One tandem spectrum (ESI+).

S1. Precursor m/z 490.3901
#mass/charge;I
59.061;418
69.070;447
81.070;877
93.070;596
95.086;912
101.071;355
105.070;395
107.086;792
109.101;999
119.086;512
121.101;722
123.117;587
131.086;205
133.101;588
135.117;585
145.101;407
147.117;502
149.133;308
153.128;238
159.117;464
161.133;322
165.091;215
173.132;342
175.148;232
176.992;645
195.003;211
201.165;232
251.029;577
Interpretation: C30H52NO4+; most likely C30H48O4 as [M+NH4]+. No structure assigned. Likely class: Prenol lipids. RT 332 s.
Fragment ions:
m/z 69.070 C5H9+
m/z 81.070 C6H9+
m/z 93.070 C7H9+
m/z 95.086 C7H11+
m/z 105.070 C8H9+
m/z 107.086 C8H11+
m/z 109.101 C8H13+
m/z 119.086 C9H11+
m/z 121.101 C9H13+
m/z 123.117 C9H15+
m/z 131.086 C10H11+
m/z 133.101 C10H13+
m/z 135.117 C10H15+
m/z 145.101 C11H13+
m/z 147.117 C11H15+
m/z 149.133 C11H17+
m/z 153.128 C10H17O+
m/z 159.117 C12H15+
m/z 161.133 C12H17+
m/z 165.091 C10H13O2+
m/z 173.132 C13H17+
m/z 175.148 C13H19+
m/z 201.165 C15H21+

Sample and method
Organism: Rattus norvegicus
Acquired on: Q Exactive
Material: feces
Project: ONR RatStudy
